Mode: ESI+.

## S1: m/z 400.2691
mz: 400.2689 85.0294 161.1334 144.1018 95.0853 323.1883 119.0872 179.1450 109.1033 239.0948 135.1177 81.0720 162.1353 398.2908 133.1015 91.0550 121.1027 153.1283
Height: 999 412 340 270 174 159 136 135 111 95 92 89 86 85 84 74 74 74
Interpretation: Fragments are those of a acylcarnitine. Mass fits CAR 14:2;O2, C21H37NO6, as [M+H]+. The places of the oxygens and of any double bond are not determined. It comes off at 4.5 min.
Peaks:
- 85.0294 C4H5O2+
- 91.0550 C7H7+
- 95.0853 C7H11+
- 133.1015 C10H13+
- 135.1177 C10H15+
- 144.1018 C7H14NO2+
- 153.1283 C10H17O+
- 161.1334 C12H17+
- 400.2689 precursor

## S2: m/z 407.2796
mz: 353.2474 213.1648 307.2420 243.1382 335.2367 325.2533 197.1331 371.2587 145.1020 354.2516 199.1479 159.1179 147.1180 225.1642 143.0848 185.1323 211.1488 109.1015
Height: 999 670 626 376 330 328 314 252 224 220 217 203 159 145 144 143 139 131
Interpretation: Level 2: 3-alpha-7-beta-12-keto | C24H38O5 | [M+H]+ | CC(CCC(=O)O)C1CCC2C3C(O)CC4CC(O)CCC4(C)C3CC(=O)C12C. It comes off at 4.6 min.
Peaks:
- 109.1015 C8H13+
- 145.1020 C11H13+
- 147.1180 C11H15+
- 159.1179 C12H15+
- 185.1323 C14H17+
- 197.1331 C15H17+
- 199.1479 C15H19+
- 211.1488 C16H19+
- 213.1648 C16H21+
- 307.2420 C23H31+
- 325.2533 C23H33O+
- 335.2367 C24H31O+
- 353.2474 C24H33O2+
- 371.2587 C24H35O3+

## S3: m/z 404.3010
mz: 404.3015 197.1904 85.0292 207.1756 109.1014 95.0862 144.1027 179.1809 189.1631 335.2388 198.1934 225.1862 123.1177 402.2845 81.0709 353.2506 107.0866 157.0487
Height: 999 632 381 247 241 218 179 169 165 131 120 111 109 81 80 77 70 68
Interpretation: acylcarnitine; CAR 14:0;O2; C21H41NO6; [M+H]+. The places of the oxygens and of any double bond are not determined. It comes off at 4.6 min.
Peaks:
- 81.0709 C6H9+
- 85.0292 C4H5O2+
- 95.0862 C7H11+
- 107.0866 C8H11+
- 109.1014 C8H13+
- 123.1177 C9H15+
- 144.1027 C7H14NO2+
- 179.1809 C13H23+
- 197.1904 C13H25O+
- 207.1756 C14H23O+
- 225.1862 C14H25O2+
- 404.3015 precursor

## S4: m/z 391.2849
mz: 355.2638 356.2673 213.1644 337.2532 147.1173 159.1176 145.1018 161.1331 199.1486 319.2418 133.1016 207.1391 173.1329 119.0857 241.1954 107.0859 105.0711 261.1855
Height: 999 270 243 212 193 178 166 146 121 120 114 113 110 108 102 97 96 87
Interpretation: The ion is C24H39O4+. Class: Steroids and steroid derivatives. It comes off at 4.7 min.
Peaks:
- 105.0711 C8H9+
- 107.0859 C8H11+
- 119.0857 C9H11+
- 133.1016 C10H13+
- 145.1018 C11H13+
- 147.1173 C11H15+
- 159.1176 C12H15+
- 161.1331 C12H17+
- 173.1329 C13H17+
- 199.1486 C15H19+
- 207.1391 C13H19O2+
- 213.1644 C16H21+
- 241.1954 C18H25+
- 261.1855 C17H25O2+
- 319.2418 C24H31+
- 337.2532 C24H33O+
- 355.2638 C24H35O2+

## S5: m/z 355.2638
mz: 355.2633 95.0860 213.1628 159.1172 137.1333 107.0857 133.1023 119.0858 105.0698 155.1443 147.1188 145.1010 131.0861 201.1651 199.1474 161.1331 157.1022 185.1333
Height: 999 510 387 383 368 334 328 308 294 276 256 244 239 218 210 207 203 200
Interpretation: The ion is C24H35O2+. May be an in-source fragment. It comes off at 4.7 min.
Peaks:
- 95.0860 C7H11+
- 105.0698 C8H9+
- 107.0857 C8H11+
- 119.0858 C9H11+
- 131.0861 C10H11+
- 133.1023 C10H13+
- 137.1333 C10H17+
- 145.1010 C11H13+
- 155.1443 C10H19O+
- 157.1022 C12H13+
- 159.1172 C12H15+
- 161.1331 C12H17+
- 185.1333 C14H17+
- 201.1651 C15H21+
- 355.2633 precursor

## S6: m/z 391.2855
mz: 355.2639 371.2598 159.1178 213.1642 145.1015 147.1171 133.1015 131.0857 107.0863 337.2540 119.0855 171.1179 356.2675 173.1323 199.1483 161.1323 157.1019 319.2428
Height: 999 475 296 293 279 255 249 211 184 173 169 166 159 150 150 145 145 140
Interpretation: The ion is C24H39O4+. Class: Steroids and steroid derivatives. It comes off at 4.7 min.
Peaks:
- 107.0863 C8H11+
- 119.0855 C9H11+
- 131.0857 C10H11+
- 133.1015 C10H13+
- 145.1015 C11H13+
- 147.1171 C11H15+
- 157.1019 C12H13+
- 159.1178 C12H15+
- 161.1323 C12H17+
- 171.1179 C13H15+
- 173.1323 C13H17+
- 199.1483 C15H19+
- 213.1642 C16H21+
- 319.2428 C24H31+
- 337.2540 C24H33O+
- 355.2639 C24H35O2+

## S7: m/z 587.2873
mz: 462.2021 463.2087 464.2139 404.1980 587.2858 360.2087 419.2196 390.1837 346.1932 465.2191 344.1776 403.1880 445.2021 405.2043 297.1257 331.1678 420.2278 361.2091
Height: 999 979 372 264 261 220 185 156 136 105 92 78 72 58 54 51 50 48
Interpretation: Ion C33H39N4O6+, likely [M+H]+ of C33H38N4O6; structure open. Class: Tetrapyrroles and derivatives. It comes off at 4.8 min.
Peaks:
- 297.1257 C17H17N2O3+
- 331.1678 C18H23N2O4+
- 344.1776 C22H22N3O+
- 346.1932 C22H24N3O+
- 360.2087 C23H26N3O+
- 361.2091 C15H29N4O6+
- 390.1837 C23H24N3O3+
- 403.1880 C21H27N2O6+
- 404.1980 C24H26N3O3+
- 419.2196 C22H31N2O6+
- 445.2021 C28H29O5+
- 462.2021 C26H28N3O5+
- 587.2858 precursor
Ranked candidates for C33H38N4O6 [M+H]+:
- C=CC1=C(C)C(=O)NC1=CC1=NC(=Cc2[nH]c(CC3NC(=O)C(CC)=C3C)c(C)c2CCC(=O)O)C(CCC(=O)O)=C1C (in silico), p=0.12
- something else, p=0.88

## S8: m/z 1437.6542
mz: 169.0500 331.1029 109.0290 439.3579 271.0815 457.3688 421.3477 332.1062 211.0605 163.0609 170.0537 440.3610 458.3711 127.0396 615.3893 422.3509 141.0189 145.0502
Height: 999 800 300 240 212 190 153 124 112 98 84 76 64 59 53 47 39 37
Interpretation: Level 3: C67H104O33 | [M+H]+ | soyasaponin Ab or isomer | CC(=O)OCC1OC(OC2C(O)COC(OC3C(O)C(C)(C)CC4C5=CCC6C7(C)CCC(OC8OC(C(=O)O)C(O)C(O)C8OC8OC(CO)C(O)C(O)C8OC8OC(CO)C(O)C(O)C8O)C(C)(CO)C7CCC6(C)C5(C)CCC43C)C2O)C(OC(C)=O)C(OC(C)=O)C1OC(C)=O. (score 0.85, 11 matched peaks). It comes off at 5.0 min.

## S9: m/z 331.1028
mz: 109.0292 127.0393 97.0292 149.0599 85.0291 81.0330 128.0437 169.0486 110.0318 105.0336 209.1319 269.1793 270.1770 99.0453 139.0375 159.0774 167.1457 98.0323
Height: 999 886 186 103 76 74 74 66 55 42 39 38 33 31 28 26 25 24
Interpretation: The ion is C14H19O9+. It comes off at 5.0 min.
Peaks:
- 81.0330 C5H5O+
- 85.0291 C4H5O2+
- 97.0292 C5H5O2+
- 105.0336 C7H5O+
- 109.0292 C6H5O2+
- 127.0393 C6H7O3+
- 149.0599 C9H9O2+
Ranked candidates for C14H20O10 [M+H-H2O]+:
- CC(=O)OCC1OC(O)C(OC(C)=O)C(OC(C)=O)C1OC(C)=O, p=0.18
- something else, p=0.82

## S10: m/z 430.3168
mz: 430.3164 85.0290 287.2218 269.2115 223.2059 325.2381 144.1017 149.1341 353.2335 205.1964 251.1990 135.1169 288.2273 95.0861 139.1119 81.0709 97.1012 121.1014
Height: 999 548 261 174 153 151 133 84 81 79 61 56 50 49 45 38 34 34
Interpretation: Lipid: CAR 16:1;O2 (C23H43NO6, [M+H]+). The places of the oxygens and of any double bond are not determined. It comes off at 5.3 min.
Peaks:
- 81.0709 C6H9+
- 85.0290 C4H5O2+
- 95.0861 C7H11+
- 97.1012 C7H13+
- 121.1014 C9H13+
- 135.1169 C10H15+
- 139.1119 C9H15O+
- 144.1017 C7H14NO2+
- 205.1964 C15H25+
- 223.2059 C15H27O+
- 269.2115 C16H29O3+
- 287.2218 C16H31O4+
- 325.2381 C19H33O4+
- 353.2335 C20H33O5+
- 430.3164 precursor

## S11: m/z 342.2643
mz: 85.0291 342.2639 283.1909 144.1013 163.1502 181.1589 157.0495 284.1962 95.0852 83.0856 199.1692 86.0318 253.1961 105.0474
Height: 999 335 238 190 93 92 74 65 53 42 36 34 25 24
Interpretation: [M+H]+ of CAR 12:1, C19H35NO4 (rule-based lipid annotation). It comes off at 5.3 min.
Peaks:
- 83.0856 C6H11+
- 85.0291 C4H5O2+
- 95.0852 C7H11+
- 157.0495 C7H9O4+
- 181.1589 C12H21O+
- 283.1909 C16H27O4+
- 342.2639 precursor

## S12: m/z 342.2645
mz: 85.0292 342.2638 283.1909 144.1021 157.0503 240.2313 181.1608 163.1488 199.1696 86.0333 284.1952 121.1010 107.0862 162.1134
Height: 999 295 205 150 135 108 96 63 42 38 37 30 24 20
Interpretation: Level 3: CAR 12:1 | C19H35NO4 | [M+H]+. The chain is known only by its carbons and double bonds. It comes off at 5.3 min.
Peaks:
- 85.0292 C4H5O2+
- 144.1021 C7H14NO2+
- 157.0503 C7H9O4+
- 163.1488 C12H19+
- 199.1696 C12H23O2+
- 283.1909 C16H27O4+
- 342.2638 precursor

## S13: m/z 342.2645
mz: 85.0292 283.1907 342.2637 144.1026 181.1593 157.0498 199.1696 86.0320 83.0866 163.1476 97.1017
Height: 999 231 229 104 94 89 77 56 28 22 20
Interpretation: [M+H]+ of CAR 12:1, C19H35NO4 (rule-based lipid annotation). It comes off at 5.4 min.
Peaks:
- 85.0292 C4H5O2+
- 144.1026 C7H14NO2+
- 157.0498 C7H9O4+
- 181.1593 C12H21O+
- 199.1696 C12H23O2+
- 283.1907 C16H27O4+
- 342.2637 precursor

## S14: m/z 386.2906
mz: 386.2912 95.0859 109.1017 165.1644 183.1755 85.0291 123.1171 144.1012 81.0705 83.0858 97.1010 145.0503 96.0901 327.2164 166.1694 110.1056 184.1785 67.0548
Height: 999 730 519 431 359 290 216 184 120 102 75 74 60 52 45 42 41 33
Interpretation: The ion is C21H40NO5+. It comes off at 5.4 min.
Peaks:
- 67.0548 C5H7+
- 81.0705 C6H9+
- 83.0858 C6H11+
- 85.0291 C4H5O2+
- 95.0859 C7H11+
- 97.1010 C7H13+
- 109.1017 C8H13+
- 123.1171 C9H15+
- 145.0503 C6H9O4+
- 165.1644 C12H21+
- 183.1755 C12H23O+
- 327.2164 C18H31O5+
- 386.2912 precursor

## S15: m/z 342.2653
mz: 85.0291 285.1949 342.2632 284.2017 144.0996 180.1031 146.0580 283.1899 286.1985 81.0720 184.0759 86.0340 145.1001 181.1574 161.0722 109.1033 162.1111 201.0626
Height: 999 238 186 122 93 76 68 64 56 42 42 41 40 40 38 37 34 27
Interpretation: The ion is C19H36NO4+. Class: Fatty Acyls. It comes off at 5.5 min.
Peaks:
- 85.0291 C4H5O2+
- 180.1031 C10H14NO2+
- 342.2632 precursor

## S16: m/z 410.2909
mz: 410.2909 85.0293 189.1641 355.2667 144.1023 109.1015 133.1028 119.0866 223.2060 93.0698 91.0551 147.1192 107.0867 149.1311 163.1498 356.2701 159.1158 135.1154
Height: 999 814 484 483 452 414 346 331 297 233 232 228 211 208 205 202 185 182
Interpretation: Lipid: CAR 16:3;O (C23H39NO5, [M+H]+). Only the carbons, unsaturation and extra oxygens of the chain are known. It comes off at 5.5 min.
Peaks:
- 85.0293 C4H5O2+
- 91.0551 C7H7+
- 93.0698 C7H9+
- 107.0867 C8H11+
- 109.1015 C8H13+
- 119.0866 C9H11+
- 144.1023 C7H14NO2+
- 189.1641 C14H21+
- 223.2060 C15H27O+

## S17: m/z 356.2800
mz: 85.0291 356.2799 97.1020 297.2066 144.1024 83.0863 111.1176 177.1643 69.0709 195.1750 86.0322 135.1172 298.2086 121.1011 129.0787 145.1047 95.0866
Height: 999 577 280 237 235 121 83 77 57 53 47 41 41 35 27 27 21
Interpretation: CAR 13:1, C20H37NO4, [M+H]+; acylcarnitine by its class-specific fragments. Double-bond position and branching are not determined. It comes off at 5.6 min.
Peaks:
- 69.0709 C5H9+
- 83.0863 C6H11+
- 85.0291 C4H5O2+
- 97.1020 C7H13+
- 111.1176 C8H15+
- 135.1172 C10H15+
- 144.1024 C7H14NO2+
- 177.1643 C13H21+
- 195.1750 C13H23O+
- 297.2066 C17H29O4+
- 356.2799 precursor

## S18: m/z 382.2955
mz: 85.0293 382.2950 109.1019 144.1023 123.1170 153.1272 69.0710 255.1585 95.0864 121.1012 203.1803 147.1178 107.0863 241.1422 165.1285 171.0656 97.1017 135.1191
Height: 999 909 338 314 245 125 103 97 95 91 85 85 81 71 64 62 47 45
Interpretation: The ion is C22H40NO4+. It comes off at 5.7 min.
Peaks:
- 69.0710 C5H9+
- 85.0293 C4H5O2+
- 95.0864 C7H11+
- 97.1017 C7H13+
- 107.0863 C8H11+
- 109.1019 C8H13+
- 121.1012 C9H13+
- 123.1170 C9H15+
- 144.1023 C7H14NO2+
- 147.1178 C11H15+
- 153.1272 C10H17O+
- 165.1285 C11H17O+
- 171.0656 C8H11O4+
- 203.1803 C15H23+
- 382.2950 precursor

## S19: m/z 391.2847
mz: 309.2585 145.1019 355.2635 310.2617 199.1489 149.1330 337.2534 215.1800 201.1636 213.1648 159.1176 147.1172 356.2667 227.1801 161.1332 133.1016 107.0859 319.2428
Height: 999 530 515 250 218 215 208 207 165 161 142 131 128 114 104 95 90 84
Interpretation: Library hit: 12-Ketolithocholic acid; C24H38O4; [M+H]+; CC(CCC(=O)O)C1CCC2C3CCC4CC(O)CCC4(C)C3CC(=O)C12C. Isomers are not excluded. It comes off at 5.8 min.
Peaks:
- 107.0859 C8H11+
- 133.1016 C10H13+
- 145.1019 C11H13+
- 147.1172 C11H15+
- 149.1330 C11H17+
- 159.1176 C12H15+
- 161.1332 C12H17+
- 199.1489 C15H19+
- 201.1636 C15H21+
- 213.1648 C16H21+
- 215.1800 C16H23+
- 227.1801 C17H23+
- 309.2585 C23H33+
- 319.2428 C24H31+
- 337.2534 C24H33O+
- 355.2635 C24H35O2+

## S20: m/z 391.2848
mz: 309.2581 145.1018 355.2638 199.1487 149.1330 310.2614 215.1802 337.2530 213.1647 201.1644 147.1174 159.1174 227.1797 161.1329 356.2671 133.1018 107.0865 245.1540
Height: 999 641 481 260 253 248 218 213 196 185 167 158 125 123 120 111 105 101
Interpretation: 12-Ketolithocholic acid, C24H38O4, [M+H]+, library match (level 2). SMILES CC(CCC(=O)O)C1CCC2C3CCC4CC(O)CCC4(C)C3CC(=O)C12C. It comes off at 5.8 min.
Peaks:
- 107.0865 C8H11+
- 133.1018 C10H13+
- 145.1018 C11H13+
- 147.1174 C11H15+
- 149.1330 C11H17+
- 159.1174 C12H15+
- 161.1329 C12H17+
- 199.1487 C15H19+
- 201.1644 C15H21+
- 213.1647 C16H21+
- 215.1802 C16H23+
- 227.1797 C17H23+
- 245.1540 C16H21O2+
- 309.2581 C23H33+
- 337.2530 C24H33O+
- 355.2638 C24H35O2+

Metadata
Organism or sample type: Acinonyx jubatus
MS platform: maXis
Treatment: beef-only diet
Extract: 50% methanol
Method: C18 UHPLC, maXis Q-TOF, positive mode
Material: feces
Data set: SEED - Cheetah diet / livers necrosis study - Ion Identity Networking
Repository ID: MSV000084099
